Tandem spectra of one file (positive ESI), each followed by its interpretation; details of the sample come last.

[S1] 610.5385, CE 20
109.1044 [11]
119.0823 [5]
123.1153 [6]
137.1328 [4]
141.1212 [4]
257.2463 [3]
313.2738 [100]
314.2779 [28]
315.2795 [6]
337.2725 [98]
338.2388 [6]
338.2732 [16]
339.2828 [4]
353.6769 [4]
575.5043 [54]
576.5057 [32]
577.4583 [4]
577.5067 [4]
Lipid: DG 16:0_18:2 (C37H68O5, [M+NH4]+). Elutes at 301 s.
Fragment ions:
  m/z 575.5043 C37H67O4+ (H2O + NH3 lost)
  m/z 337.2725 C21H37O3+
  m/z 313.2738 C19H37O3+

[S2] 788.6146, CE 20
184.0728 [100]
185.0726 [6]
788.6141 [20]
PC 36:1, C44H86NO8P, [M+H]+; phosphatidylcholine by its class-specific fragments. Only the total of carbons and double bonds is known. Elutes at 301 s.
Fragment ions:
  m/z 788.6141 C44H87NO8P+ (precursor)
  m/z 184.0728 C5H15NO4P+

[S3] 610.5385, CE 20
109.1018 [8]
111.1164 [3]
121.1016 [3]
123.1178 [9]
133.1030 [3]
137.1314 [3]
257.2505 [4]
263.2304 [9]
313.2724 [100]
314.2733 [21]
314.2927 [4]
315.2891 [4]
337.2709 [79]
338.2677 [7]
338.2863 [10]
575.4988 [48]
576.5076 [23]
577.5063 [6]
Lipid: DG 16:0_18:2 (C37H68O5, [M+NH4]+). Elutes at 302 s.
Fragment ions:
  m/z 576.5076 C37H68O4+•
  m/z 338.2677 C20H36NO3+
  m/z 313.2724 C19H37O3+
  m/z 123.1178 C9H15+
  m/z 109.1018 C8H13+

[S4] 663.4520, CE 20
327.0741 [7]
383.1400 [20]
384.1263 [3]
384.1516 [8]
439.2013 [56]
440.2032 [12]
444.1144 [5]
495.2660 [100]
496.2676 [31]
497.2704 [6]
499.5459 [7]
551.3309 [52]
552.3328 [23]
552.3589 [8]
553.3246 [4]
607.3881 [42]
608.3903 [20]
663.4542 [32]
Tris(2,4-di-tert-butylphenyl)phosphate, C42H63O4P, [M+H]+, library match (level 2). SMILES CC(C)(C)c1ccc(OP(=O)(Oc2ccc(C(C)(C)C)cc2C(C)(C)C)Oc2ccc(C(C)(C)C)cc2C(C)(C)C)c(C(C)(C)C)c1. Belongs to Organic acids and derivatives > Organic phosphoric acids and derivatives. Elutes at 302 s.
Fragment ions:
  m/z 663.4542 C42H64O4P+ (precursor)
  m/z 607.3881 C38H56O4P+ (C4H8 lost)
  m/z 551.3309 C34H48O4P+
  m/z 495.2660 C30H40O4P+
  m/z 439.2013 C26H32O4P+
  m/z 383.1400 C22H24O4P+

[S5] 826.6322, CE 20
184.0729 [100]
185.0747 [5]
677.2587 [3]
C47H89NO8P+; most likely C47H88NO8P as [M+H]+. No structure assigned. Class: Glycerophospholipids. (p = 0.99). Elutes at 302 s.
Fragment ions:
  m/z 184.0729 C5H15NO4P+

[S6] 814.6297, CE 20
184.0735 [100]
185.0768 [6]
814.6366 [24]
C46H89NO8P+; most likely C46H88NO8P as [M+H]+. No structure assigned. (p = 1.00). Elutes at 303 s.
Fragment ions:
  m/z 814.6366 C46H89NO8P+ (precursor)
  m/z 184.0735 C5H15NO4P+

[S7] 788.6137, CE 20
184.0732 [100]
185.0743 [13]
Fragments are those of a phosphatidylcholine. Mass fits PC 36:1, C44H86NO8P, as [M+H]+. Elutes at 304 s.
Fragment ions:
  m/z 184.0732 C5H15NO4P+

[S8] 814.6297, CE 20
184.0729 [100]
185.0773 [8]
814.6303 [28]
C46H89NO8P+; most likely C46H88NO8P as [M+H]+. No structure assigned. Class: Glycerophospholipids. (p = 1.00). Elutes at 304 s.
Fragment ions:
  m/z 814.6303 C46H89NO8P+ (precursor)
  m/z 184.0729 C5H15NO4P+

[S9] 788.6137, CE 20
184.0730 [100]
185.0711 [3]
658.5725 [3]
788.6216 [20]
PC 36:1, C44H86NO8P, [M+H]+; phosphatidylcholine by its class-specific fragments. Only the total of carbons and double bonds is known. Elutes at 305 s.
Fragment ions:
  m/z 788.6216 C44H87NO8P+ (precursor)
  m/z 184.0730 C5H15NO4P+

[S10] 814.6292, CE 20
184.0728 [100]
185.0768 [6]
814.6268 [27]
C46H89NO8P+; most likely C46H88NO8P as [M+H]+. No structure assigned. (p = 1.00). Elutes at 305 s.
Fragment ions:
  m/z 814.6268 C46H89NO8P+ (precursor)
  m/z 184.0728 C5H15NO4P+

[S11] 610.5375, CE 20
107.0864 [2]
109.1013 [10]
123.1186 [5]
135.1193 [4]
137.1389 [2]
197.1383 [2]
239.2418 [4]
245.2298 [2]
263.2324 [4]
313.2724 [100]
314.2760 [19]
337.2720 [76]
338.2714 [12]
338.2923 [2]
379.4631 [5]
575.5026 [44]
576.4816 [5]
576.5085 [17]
diacylglycerol; DG 16:0_18:2; C37H68O5; [M+NH4]+. Chain lengths come from the fragments; sn-positions and double-bond positions are open. Elutes at 306 s.
Fragment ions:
  m/z 575.5026 C37H67O4+ (H2O + NH3 lost)
  m/z 338.2714 C20H36NO3+
  m/z 337.2720 C21H37O3+
  m/z 313.2724 C19H37O3+
  m/z 109.1013 C8H13+

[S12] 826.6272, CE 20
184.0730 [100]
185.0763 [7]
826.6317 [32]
C47H89NO8P+; most likely C47H88NO8P as [M+H]+. No structure assigned. Class: Glycerophospholipids. (p = 0.99). Elutes at 306 s.
Fragment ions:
  m/z 826.6317 C47H89NO8P+ (precursor)
  m/z 184.0730 C5H15NO4P+

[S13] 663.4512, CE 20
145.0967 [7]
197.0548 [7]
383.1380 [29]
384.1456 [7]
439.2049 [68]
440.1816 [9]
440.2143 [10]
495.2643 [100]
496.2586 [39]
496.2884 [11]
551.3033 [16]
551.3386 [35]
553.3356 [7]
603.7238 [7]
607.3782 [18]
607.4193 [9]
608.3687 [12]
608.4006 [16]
Ion formula C42H64O4P+; adduct and structure open. (p = 0.94). Elutes at 306 s.
Chance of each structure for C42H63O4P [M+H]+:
  0.14 Tris(2,4-di-tert-butylphenyl)phosphate, CC(C)(C)c1ccc(OP(=O)(Oc2ccc(C(C)(C)C)cc2C(C)(C)C)Oc2ccc(C(C)(C)C)cc2C(C)(C)C)c(C(C)(C)C)c1
  0.86 something else
Fragment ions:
  m/z 608.4006 C38H57O4P+•
  m/z 495.2643 C30H40O4P+
  m/z 440.2143 C26H33O4P+•
  m/z 439.2049 C26H32O4P+
  m/z 383.1380 C22H24O4P+

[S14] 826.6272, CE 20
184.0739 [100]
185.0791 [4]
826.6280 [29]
Ion formula C47H89NO8P+; adduct and structure open. (p = 0.99). Elutes at 306 s.
Fragment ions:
  m/z 826.6280 C47H89NO8P+ (precursor)
  m/z 184.0739 C5H15NO4P+

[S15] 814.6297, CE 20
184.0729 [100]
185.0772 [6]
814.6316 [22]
C46H89NO8P+; most likely C46H88NO8P as [M+H]+. No structure assigned. Class: Glycerophospholipids. (p = 1.00). Elutes at 307 s.
Fragment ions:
  m/z 814.6316 C46H89NO8P+ (precursor)
  m/z 184.0729 C5H15NO4P+

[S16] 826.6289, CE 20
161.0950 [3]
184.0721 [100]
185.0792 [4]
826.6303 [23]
Ion formula C47H89NO8P+; adduct and structure open. Class: Glycerophospholipids. (p = 0.99). Elutes at 307 s.
Fragment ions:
  m/z 826.6303 C47H89NO8P+ (precursor)
  m/z 184.0721 C5H15NO4P+

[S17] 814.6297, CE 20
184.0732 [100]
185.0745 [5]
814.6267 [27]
C46H89NO8P+; most likely C46H88NO8P as [M+H]+. No structure assigned. Class: Glycerophospholipids. (p = 1.00). Elutes at 308 s.
Fragment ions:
  m/z 814.6267 C46H89NO8P+ (precursor)
  m/z 184.0732 C5H15NO4P+

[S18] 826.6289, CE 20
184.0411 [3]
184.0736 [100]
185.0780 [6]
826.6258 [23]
C47H89NO8P+; most likely C47H88NO8P as [M+H]+. No structure assigned. Class: Glycerophospholipids. (p = 0.99). Elutes at 308 s.
Fragment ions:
  m/z 826.6258 C47H89NO8P+ (precursor)
  m/z 184.0736 C5H15NO4P+

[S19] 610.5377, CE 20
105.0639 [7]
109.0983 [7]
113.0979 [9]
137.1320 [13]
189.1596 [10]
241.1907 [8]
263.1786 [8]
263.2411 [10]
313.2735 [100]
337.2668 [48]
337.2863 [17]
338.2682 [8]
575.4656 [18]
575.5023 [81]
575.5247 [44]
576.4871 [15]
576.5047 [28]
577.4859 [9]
Ion formula C37H72NO5+; adduct and structure open. (p = 0.96). Elutes at 308 s.
Fragment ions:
  m/z 575.5247 C37H69NO3+•
  m/z 575.5023 C37H67O4+ (H2O + NH3 lost)
  m/z 313.2735 C19H37O3+
  m/z 263.1786 C20H23+
  m/z 137.1320 C10H17+

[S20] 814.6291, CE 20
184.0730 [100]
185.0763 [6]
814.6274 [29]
C46H89NO8P+; most likely C46H88NO8P as [M+H]+. No structure assigned. Class: Glycerophospholipids. (p = 1.00). Elutes at 309 s.
Fragment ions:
  m/z 814.6274 C46H89NO8P+ (precursor)
  m/z 184.0730 C5H15NO4P+

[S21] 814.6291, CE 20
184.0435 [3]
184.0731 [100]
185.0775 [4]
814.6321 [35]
C46H89NO8P+; most likely C46H88NO8P as [M+H]+. No structure assigned. (p = 0.99). Elutes at 310 s.
Fragment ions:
  m/z 814.6321 C46H89NO8P+ (precursor)
  m/z 184.0731 C5H15NO4P+

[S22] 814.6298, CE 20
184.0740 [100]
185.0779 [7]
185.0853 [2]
PC 38:2, C46H88NO8P, [M+H]+; phosphatidylcholine by its class-specific fragments. Elutes at 311 s.
Fragment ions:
  m/z 184.0740 C5H15NO4P+

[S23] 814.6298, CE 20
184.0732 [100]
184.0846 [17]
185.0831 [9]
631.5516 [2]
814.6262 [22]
phosphatidylcholine; PC 38:2; C46H88NO8P; [M+H]+. Sum composition; the individual chains are not resolved. Elutes at 312 s.
Fragment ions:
  m/z 814.6262 C46H89NO8P+ (precursor)
  m/z 184.0732 C5H15NO4P+

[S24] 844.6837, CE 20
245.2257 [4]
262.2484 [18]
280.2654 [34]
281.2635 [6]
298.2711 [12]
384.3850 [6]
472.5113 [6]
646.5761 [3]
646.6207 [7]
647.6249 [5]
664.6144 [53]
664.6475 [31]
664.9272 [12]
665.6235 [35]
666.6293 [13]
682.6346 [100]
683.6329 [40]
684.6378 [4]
C48H94NO10+; most likely C48H93NO10 as [M+H]+. No structure assigned. Class: Sphingolipids. (p = 0.95). Elutes at 315 s.
Fragment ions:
  m/z 683.6329 C46H83O3+
  m/z 682.6346 C42H84NO5+
  m/z 665.6235 C46H81O2+
  m/z 664.6475 C47H84O+•
  m/z 664.6144 C46H80O2+•
  m/z 384.3850 C24H50NO2+
  m/z 280.2654 C18H34NO+
  m/z 245.2257 C18H29+

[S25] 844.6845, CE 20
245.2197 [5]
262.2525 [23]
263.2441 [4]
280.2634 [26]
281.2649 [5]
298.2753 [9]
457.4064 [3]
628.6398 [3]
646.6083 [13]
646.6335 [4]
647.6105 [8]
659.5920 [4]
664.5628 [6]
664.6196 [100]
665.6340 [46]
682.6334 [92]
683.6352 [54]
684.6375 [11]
C48H94NO10+; most likely C48H93NO10 as [M+H]+. No structure assigned. Class: Sphingolipids. (p = 0.96). Elutes at 317 s.
Fragment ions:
  m/z 683.6352 C46H83O3+
  m/z 682.6334 C42H84NO5+
  m/z 664.6196 C42H82NO4+
  m/z 647.6105 C46H79O+
  m/z 646.6335 C46H80N+
  m/z 646.6083 C42H80NO3+
  m/z 298.2753 C18H36NO2+
  m/z 280.2634 C18H34NO+
  m/z 262.2525 C18H32N+

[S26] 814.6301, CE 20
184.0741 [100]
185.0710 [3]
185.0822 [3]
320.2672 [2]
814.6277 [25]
C46H89NO8P+; most likely C46H88NO8P as [M+H]+. No structure assigned. (p = 0.99). Elutes at 318 s.
Fragment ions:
  m/z 814.6277 C46H89NO8P+ (precursor)
  m/z 184.0741 C5H15NO4P+

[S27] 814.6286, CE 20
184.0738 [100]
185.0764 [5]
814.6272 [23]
C46H89NO8P+; most likely C46H88NO8P as [M+H]+. No structure assigned. Class: Glycerophospholipids. (p = 0.97). Elutes at 319 s.
Fragment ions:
  m/z 814.6272 C46H89NO8P+ (precursor)
  m/z 184.0738 C5H15NO4P+

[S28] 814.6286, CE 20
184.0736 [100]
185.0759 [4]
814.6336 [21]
C46H89NO8P+; most likely C46H88NO8P as [M+H]+. No structure assigned. (p = 1.00). Elutes at 320 s.
Fragment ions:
  m/z 814.6336 C46H89NO8P+ (precursor)
  m/z 184.0736 C5H15NO4P+

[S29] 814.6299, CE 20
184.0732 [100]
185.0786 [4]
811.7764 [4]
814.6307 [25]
C46H89NO8P+; most likely C46H88NO8P as [M+H]+. No structure assigned. Class: Glycerophospholipids. (p = 0.95). Elutes at 321 s.
Fragment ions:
  m/z 814.6307 C46H89NO8P+ (precursor)
  m/z 184.0732 C5H15NO4P+

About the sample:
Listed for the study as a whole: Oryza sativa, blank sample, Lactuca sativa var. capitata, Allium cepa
Acquired on: Waters Xevo G2 Q-Tof
Sample metadata: organism: Valerianella locusta; growth med: soil (promix and vermiculite); tissue: leaf, stem
Project: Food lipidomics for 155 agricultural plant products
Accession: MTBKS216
